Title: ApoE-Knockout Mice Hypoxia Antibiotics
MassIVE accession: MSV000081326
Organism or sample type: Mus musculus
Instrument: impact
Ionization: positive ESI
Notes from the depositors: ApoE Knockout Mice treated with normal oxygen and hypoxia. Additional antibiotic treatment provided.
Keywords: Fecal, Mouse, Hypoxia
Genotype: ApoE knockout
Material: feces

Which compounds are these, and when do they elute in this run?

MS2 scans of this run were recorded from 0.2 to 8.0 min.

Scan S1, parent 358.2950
1. 85.0286 (1000) "C4H5O2+"
2. 358.2936 (261) "precursor"
3. 91.0526 (110)
4. 144.1017 (98) "C7H14NO2+"
5. 299.2234 (92) "C17H31O4+ loss of C3H9N"
6. 86.0319 (80)
7. 95.0868 (69) "C7H11+"
8. 84.0844 (66)
9. 97.0998 (60)
10. 129.0629 (57)
11. 300.2205 (56)
12. 107.0866 (53) "C8H11+"
13. 197.1933 (53)
14. 229.0428 (53)
Fragments are those of a acylcarnitine. Mass fits CAR 13:0, C20H39NO4, as [M+H]+. tR 201 s.

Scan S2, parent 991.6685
1. 184.0746 (1000) "C5H15NO4P+"
2. 496.3384 (521)
3. 497.3459 (239)
4. 104.1085 (153)
5. 991.6694 (128) "precursor"
6. 518.3218 (89)
7. 185.0761 (71)
8. 494.3163 (52) "C24H50NO5P2+"
9. 519.3230 (48)
10. 459.2439 (40)
Composition C48H101N2O14P2+; not identified further. Confidence 0.98. tR 210 s.

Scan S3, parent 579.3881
1. 367.3363 (1000) "C27H43+"
2. 141.0202 (757)
3. 385.3481 (685) "C27H45O+ loss of C6H10O7"
4. 255.2124 (480) "C19H27+"
5. 241.1940 (434)
6. 368.3391 (358)
7. 187.1489 (283) "C14H19+"
8. 259.2071 (262) "C18H27O+"
9. 205.1961 (195) "C15H25+"
10. 149.1343 (193)
11. 203.1796 (193) "C15H23+"
12. 147.1177 (184) "C11H15+"
13. 161.1323 (184) "C12H17+"
14. 256.2167 (184)
Composition C33H55O8+; not identified further. Confidence 0.99. tR 235 s.

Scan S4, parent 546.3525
1. 487.2784 (1000) "C23H45NaO7P+ loss of C3H9N"
2. 146.9828 (390) "C2H5NaO4P+"
3. 104.1072 (263) "C5H14NO+"
4. 341.3047 (263) "C21H41O3+"
5. 488.2843 (257)
6. 184.0722 (183)
7. 485.2614 (136)
8. 546.3514 (106) "precursor"
9. 342.3039 (101)
10. 489.2867 (81)
11. 363.2844 (71)
12. 461.2632 (70)
13. 147.9873 (65)
14. 443.2563 (64)
C26H54NO7P, [M+Na]+: LPC 18:0 or an isomer (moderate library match). Branching and the place of the chain on the backbone are not determined. tR 250 s.

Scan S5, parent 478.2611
1. 126.0219 (1000) "C2H8NO3S+"
2. 353.2462 (959) "C24H33O2+ loss of C2H7NO3S"
3. 335.2371 (639) "C24H31O+ loss of C2H9NO4S"
4. 217.1600 (588) "C15H21O+"
5. 208.0635 (517) "C7H14NO4S+"
6. 478.2614 (482) "precursor"
7. 199.1479 (451) "C15H19+"
8. 177.1285 (448) "C12H17O+"
9. 159.1193 (428)
10. 161.0970 (427) "C11H13O+"
11. 175.1487 (424) "C13H19+"
12. 145.1012 (395) "C11H13+"
13. 147.1171 (387) "C11H15+"
14. 255.2110 (385) "C19H27+"
Likely formula C26H39NO5S ([M+H]+, ion C26H40NO5S+). Confidence 0.90. tR 147 s.
Structure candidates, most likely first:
CC(CCC(=O)NCCS(=O)(=O)O)C1CCC2C3C=CC4=CC(=O)CCC4(C)C3CCC12C as [M+H]+ (in silico), p=0.17
CC(CCC(=O)NCCS(=O)(=O)O)C1CCC2C3C(O)CC4=CC(=O)CCC4(C)C3CCC12C as [M+H-H2O]+, p=0.06
other, p=0.77

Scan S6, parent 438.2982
1. 266.2844 (1000) "C18H36N+ loss of C3H9O6P"
2. 267.2891 (223)
3. 284.2960 (203) "C18H38NO+ loss of C3H7O5P"
4. 155.0093 (117)
5. 285.2976 (96)
6. 438.2983 (88) "precursor"
7. 149.1329 (56) "C11H17+"
8. 364.2636 (49) "C18H39NO4P+ loss of C3H6O2"
Likely formula C21H44NO6P ([M+H]+, ion C21H45NO6P+). Confidence 0.93. tR 225 s.

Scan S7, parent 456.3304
1. 456.3306 (1000) "precursor"
2. 277.2175 (309) "C18H29O2+ loss of C7H17NO4"
3. 135.1174 (153) "C10H15+"
4. 121.1022 (128) "C9H13+"
5. 85.0287 (125) "C4H5O2+"
6. 361.2383 (117) "C22H33O4+ loss of C3H13NO2"
7. 379.2467 (109) "C22H35O5+ loss of C3H11NO"
8. 144.1019 (95) "C7H14NO2+"
9. 184.0760 (94) "C12H10NO+"
10. 119.0848 (89)
11. 149.1313 (77)
12. 175.1485 (75) "C13H19+"
13. 107.0854 (74) "C8H11+"
14. 147.1189 (73)
acylcarnitine; CAR 18:2;O2; C25H45NO6; [M+H]+. tR 169 s.

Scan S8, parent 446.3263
1. 165.0918 (1000) "C10H13O2+"
2. 85.0291 (205) "C4H5O2+"
3. 446.3237 (201) "precursor"
4. 166.0976 (176)
5. 143.0871 (161)
6. 144.1038 (143)
7. 107.0835 (125)
8. 119.0831 (116)
9. 105.0699 (112) "C8H9+"
10. 109.1020 (109) "C8H13+"
11. 147.1182 (103) "C11H15+"
12. 133.0970 (96)
13. 79.0545 (94) "C6H7+"
14. 174.1406 (89)
Composition C27H44NO4+; not identified further. Confidence 0.95. tR 227 s.

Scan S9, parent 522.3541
1. 184.0742 (1000) "C5H15NO4P+"
2. 104.1066 (116) "C5H14NO+"
3. 341.3051 (107) "C21H41O3+ loss of C5H12NO4P"
4. 125.0006 (51) "C2H6O4P+"
5. 86.0969 (48) "C5H12N+"
6. 522.3506 (43) "precursor"
Fragments are those of a lysophosphatidylcholine. Mass fits LPC 18:1, C26H52NO7P, as [M+H]+. tR 244 s.

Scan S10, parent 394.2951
1. 85.0285 (1000) "C4H5O2+"
2. 394.2945 (960) "precursor"
3. 202.1231 (472) "C13H16NO+ loss of C10H24O3"
4. 144.1030 (438) "C7H14NO2+"
5. 107.0843 (285)
6. 121.1019 (250) "C9H13+"
7. 93.0687 (214)
8. 191.1810 (204) "C14H23+"
9. 95.0854 (176) "C7H11+"
10. 135.1170 (168) "C10H15+"
11. 131.0859 (165) "C10H11+"
12. 145.1038 (146)
13. 189.1656 (138)
14. 95.0731 (129)
Composition C23H40NO4+; not identified further. Confidence 1.00. tR 196 s.

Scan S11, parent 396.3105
1. 396.3091 (1000) "precursor"
2. 85.0288 (895) "C4H5O2+"
3. 144.1023 (473) "C7H14NO2+"
4. 235.2034 (94)
5. 191.1811 (90) "C14H23+"
6. 147.1172 (85) "C11H15+"
7. 119.0853 (74) "C9H11+"
8. 394.2910 (73)
9. 217.1959 (70) "C16H25+ loss of C7H17NO4"
10. 133.0999 (69)
11. 107.0879 (66)
12. 109.0994 (65)
13. 253.1442 (64) "C14H21O4+ loss of C9H21N"
14. 79.0545 (63) "C6H7+"
Lipid: CAR 16:2 (C23H41NO4, [M+H]+). Double-bond position and branching are not determined. tR 209 s.

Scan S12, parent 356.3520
1. 356.3516 (1000) "precursor"
2. 200.2002 (214) "C12H26NO+ loss of C10H20O"
3. 202.2179 (141) "C12H28NO+ loss of C10H18O"
4. 184.2055 (72) "C12H26N+ loss of C10H20O2"
5. 201.2063 (21)
6. 185.2114 (19)
7. 198.1866 (18) "C12H24NO+ loss of C10H22O"
8. 135.0813 (14)
9. 144.1039 (12)
10. 203.2177 (12)
11. 97.1018 (10) "C7H13+"
12. 237.0887 (9)
13. 241.1348 (9)
Composition C22H46NO2+; not identified further. Confidence 0.98. tR 145 s.

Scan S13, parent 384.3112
1. 85.0294 (1000) "C4H5O2+"
2. 384.3105 (807) "precursor"
3. 144.1018 (338) "C7H14NO2+"
4. 121.1005 (187) "C9H13+"
5. 161.1303 (187)
6. 205.1964 (126) "C15H25+ loss of C7H17NO4"
7. 96.0914 (111)
8. 147.1161 (109)
9. 153.1281 (107) "C10H17O+"
10. 326.2292 (99)
11. 325.2372 (90) "C19H33O4+ loss of C3H9N"
12. 326.2433 (88)
13. 123.1175 (86) "C9H15+"
14. 135.0929 (86)
CAR 15:1, C22H41NO4, [M+H]+; acylcarnitine by its class-specific fragments. tR 216 s.

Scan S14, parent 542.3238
1. 184.0741 (1000) "C5H15NO4P+"
2. 104.1075 (224) "C5H14NO+"
3. 542.3192 (117) "precursor"
4. 124.9993 (113) "C2H6O4P+"
5. 185.0793 (86)
6. 481.2299 (72)
7. 86.0964 (72) "C5H12N+"
Level 3: LPC 20:5 | C28H48NO7P | [M+H]+. tR 188 s.

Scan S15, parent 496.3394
1. 184.0743 (1000) "C5H15NO4P+"
2. 104.1058 (250)
3. 185.0783 (250)
4. 496.3387 (239) "precursor"
5. 125.0014 (146)
6. 383.3280 (124)
7. 355.3140 (98)
8. 186.0738 (86)
9. 478.3227 (84)
10. 147.0876 (82)
11. 116.0601 (80)
12. 324.2563 (80)
13. 135.0977 (76)
14. 184.0394 (76)
Composition C24H51NO7P+; not identified further. Confidence 1.00. tR 267 s.

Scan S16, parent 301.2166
1. 133.1014 (1000) "C10H13+ loss of C10H16O2"
2. 131.0865 (611) "C10H11+ loss of C10H18O2"
3. 134.1053 (364)
4. 173.1324 (319) "C13H17+ loss of C7H12O2"
5. 143.0875 (294)
6. 93.0709 (235) "C7H9+"
7. 91.0562 (218)
8. 159.1200 (180)
9. 117.0667 (173)
10. 147.1158 (163)
11. 119.0896 (140)
12. 185.1339 (137) "C14H17+ loss of C6H12O2"
13. 174.1349 (133)
14. 132.0886 (125)
Composition C20H29O2+; not identified further. Confidence 0.98. tR 185 s.

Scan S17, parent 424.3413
1. 85.0286 (1000) "C4H5O2+"
2. 424.3407 (948) "precursor"
3. 144.1031 (248) "C7H14NO2+"
4. 109.1017 (164) "C8H13+"
5. 86.0329 (146)
6. 95.0856 (116) "C7H11+"
7. 135.1172 (109) "C10H15+"
8. 119.0913 (86)
9. 245.2281 (83) "C18H29+ loss of C7H17NO4"
10. 263.2380 (83) "C18H31O+ loss of C7H15NO3"
11. 161.1348 (78)
12. 207.1726 (76)
13. 157.0503 (73) "C7H9O4+"
14. 123.0816 (71) "C8H11O+"
Level 3: CAR 18:2 | C25H45NO4 | [M+H]+. Double-bond position and branching are not determined. tR 249 s.

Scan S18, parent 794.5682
1. 184.0739 (1000) "C5H15NO4P+"
2. 146.9808 (140)
3. 185.0746 (112)
4. 794.5699 (72) "precursor"
5. 792.5840 (45)
Likely formula C45H80NO8P ([M+H]+, ion C45H81NO8P+). Confidence 0.98. tR 310 s.

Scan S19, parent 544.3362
1. 184.0741 (1000)
2. 485.2627 (550) "C23H43NaO7P+ loss of C3H9N"
3. 104.1069 (318) "C5H14NO+"
4. 146.9816 (181) "C2H5NaO4P+"
5. 339.2894 (144)
6. 486.2645 (118)
7. 544.3372 (89) "precursor"
8. 124.9986 (67)
9. 86.0949 (46)
10. 258.1133 (44)
11. 487.2680 (42)
Composition C26H52NNaO7P+; not identified further. Likely class: Glycerophospholipids. Confidence 0.95. tR 224 s.

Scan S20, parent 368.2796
1. 85.0285 (1000) "C4H5O2+"
2. 368.2792 (599) "precursor"
3. 144.1027 (552) "C7H14NO2+"
4. 109.1021 (217) "C8H13+"
5. 95.0853 (211) "C7H11+"
6. 189.1633 (193) "C14H21+ loss of C7H17NO4"
7. 133.0991 (180)
8. 119.0862 (154) "C9H11+"
9. 86.0318 (151)
10. 123.1163 (143) "C9H15+"
11. 121.1020 (142) "C9H13+"
12. 129.0779 (115)
13. 91.0524 (110)
14. 81.0694 (107) "C6H9+"
[M+H]+ of CAR 14:2, C21H37NO4 (rule-based lipid annotation). tR 180 s.

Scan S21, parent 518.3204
1. 184.0740 (1000)
2. 459.2475 (641) "C21H41NaO7P+ loss of C3H9N"
3. 104.1068 (438) "C5H14NO+"
4. 146.9829 (293) "C2H5NaO4P+"
5. 313.2730 (233) "C19H37O3+"
6. 460.2530 (175)
7. 124.9999 (99)
8. 518.3209 (86) "precursor"
9. 185.0761 (85)
10. 314.2776 (48)
11. 164.9927 (40) "C2H7NaO5P+"
Composition C24H50NNaO7P+; not identified further. Confidence 1.00. tR 212 s.

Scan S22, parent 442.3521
1. 442.3505 (1000) "precursor"
2. 85.0289 (830) "C4H5O2+"
3. 86.0322 (184)
4. 109.1025 (169) "C8H13+"
5. 107.0862 (162) "C8H11+"
6. 144.1024 (143) "C7H14NO2+"
7. 121.1008 (142) "C9H13+"
8. 119.0866 (136) "C9H11+"
9. 137.0622 (107)
10. 133.1036 (102)
11. 167.1109 (101)
12. 199.0614 (101) "C9H11O5+"
13. 155.0885 (92)
14. 162.1142 (89)
Level 3: CAR 18:1;O | C25H47NO5 | [M+H]+. tR 175 s.

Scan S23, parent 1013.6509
1. 518.3207 (1000)
2. 459.2478 (352)
3. 519.3242 (283)
4. 104.1069 (248) "C5H14NO+"
5. 1013.6500 (129)
6. 460.2510 (90)
7. 520.3347 (86)
8. 496.3405 (76)
9. 184.0746 (45)
Composition C48H100N2NaO14P2+; not identified further. Likely class: Glycerophospholipids. Confidence 0.99. tR 214 s.

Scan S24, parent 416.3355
1. 416.3347 (1000) "precursor"
2. 85.0285 (724) "C4H5O2+"
3. 144.1021 (412) "C7H14NO2+"
4. 107.0859 (183) "C8H11+"
5. 135.1193 (169)
6. 157.1050 (161)
7. 105.0698 (148) "C8H9+"
8. 301.2297 (148)
9. 95.0856 (144) "C7H11+"
10. 339.2507 (136)
11. 222.1938 (126)
12. 254.2011 (123)
13. 227.1788 (119) "C17H23+ loss of C6H23NO5"
14. 237.2296 (119)
Lipid: CAR 16:0;O (C23H45NO5, [M+H]+). The places of the oxygens and of any double bond are not determined. tR 164 s.

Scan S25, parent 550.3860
1. 184.0742 (1000) "C5H15NO4P+"
2. 104.1073 (236) "C5H14NO+"
3. 550.3832 (166) "precursor"
4. 86.0987 (82)
5. 124.9992 (75) "C2H6O4P+"
6. 532.3801 (47) "C28H55NO6P+ loss of H2O"
7. 185.0768 (44)
8. 488.2892 (44)
Lipid LPC 20:1 (C28H56NO7P, [M+H]+); chains and positions are not fixed. Confidence 0.97. tR 267 s.

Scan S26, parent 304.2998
1. 91.0538 (1000) "C7H7+"
2. 212.2379 (711) "C14H30N+ loss of C7H8"
3. 304.2974 (394) "precursor"
4. 213.2417 (144)
5. 206.0833 (111)
6. 134.0971 (94) "C9H12N+ loss of C12H26"
7. 155.0041 (94)
8. 208.1066 (94)
9. 95.0863 (91) "C7H11+"
10. 92.0565 (89)
11. 113.0719 (89)
12. 128.0625 (87)
13. 196.0828 (87)
14. 256.3050 (87)
Composition C21H38N+; not identified further. Likely class: Benzene and substituted derivatives. Confidence 0.99. tR 238 s.

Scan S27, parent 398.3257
1. 85.0295 (1000) "C4H5O2+"
2. 398.3244 (384) "precursor"
3. 144.1024 (183) "C7H14NO2+"
4. 339.2134 (142)
5. 321.2100 (110)
6. 341.2724 (103)
7. 107.0874 (98)
8. 279.8798 (96)
9. 84.0844 (94)
10. 123.0805 (91) "C8H11O+"
11. 219.2045 (91)
12. 257.2543 (89)
13. 95.0732 (87)
14. 99.0775 (82)
Composition C23H44NO4+; not identified further. Confidence 0.95. tR 257 s.

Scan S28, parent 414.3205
1. 119.0863 (1000) "C9H11+"
2. 414.3180 (990) "precursor"
3. 85.0295 (518) "C4H5O2+"
4. 412.3028 (394)
5. 109.1023 (386) "C8H13+"
6. 133.0626 (346)
7. 144.1015 (341) "C7H14NO2+"
8. 149.1308 (295)
9. 130.0508 (283) "C5H8NO3+"
10. 191.1812 (278) "C14H23+"
11. 135.1162 (273) "C10H15+"
12. 120.0879 (265)
13. 135.0811 (240) "C9H11O+"
14. 95.0862 (232) "C7H11+"
[M+H]+ of CAR 16:1;O, C23H43NO5 (rule-based lipid annotation). tR 192 s.

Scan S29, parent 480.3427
1. 184.0744 (1000) "C5H15NO4P+"
2. 104.1078 (625) "C5H14NO+"
3. 480.3420 (600) "precursor"
4. 124.9999 (471) "C2H6O4P+"
5. 339.2891 (427) "C21H39O3+ loss of C3H12NO3P"
6. 181.0270 (323) "C5H10O5P+"
7. 240.1026 (236)
8. 86.0966 (185) "C5H12N+"
9. 98.9831 (143)
10. 340.2929 (122)
11. 241.1005 (118)
12. 308.2975 (102) "C20H38NO+ loss of C4H13O5P"
13. 165.0916 (93)
14. 97.0999 (85)
Level 3: C24H50NO6P | [M+H]+ | LPC O-16:1 or isomer. tR 228 s.

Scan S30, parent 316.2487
1. 85.0287 (1000) "C4H5O2+"
2. 144.1035 (285)
3. 316.2458 (256) "precursor"
4. 95.0868 (150)
5. 257.1764 (143) "C14H25O4+ loss of C3H9N"
6. 149.0969 (117) "C10H13O+ loss of C7H21NO3"
7. 226.2149 (97)
8. 129.0796 (82)
9. 173.1542 (77) "C10H21O2+ loss of C7H13NO2"
10. 86.0302 (68)
11. 143.0863 (68) "C11H11+ loss of C6H23NO4"
12. 209.1352 (64)
13. 145.1029 (54)
14. 199.1467 (49)
Lipid: CAR 10:0 (C17H33NO4, [M+H]+). tR 156 s.

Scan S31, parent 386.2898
1. 386.2894 (1000) "precursor"
2. 85.0278 (646) "C4H5O2+"
3. 109.1024 (390) "C8H13+"
4. 144.1031 (360) "C7H14NO2+"
5. 95.0868 (292) "C7H11+"
6. 81.0724 (208)
7. 145.0487 (201)
8. 165.1653 (150) "C12H21+"
9. 121.1021 (131) "C9H13+"
10. 197.1880 (131)
11. 162.1126 (123) "C7H16NO3+"
12. 232.1176 (123) "C10H18NO5+ loss of C11H22"
13. 105.0713 (121)
14. 145.1093 (119)
Fragments are those of a acylcarnitine. Mass fits CAR 14:1;O, C21H39NO5, as [M+H]+. tR 167 s.
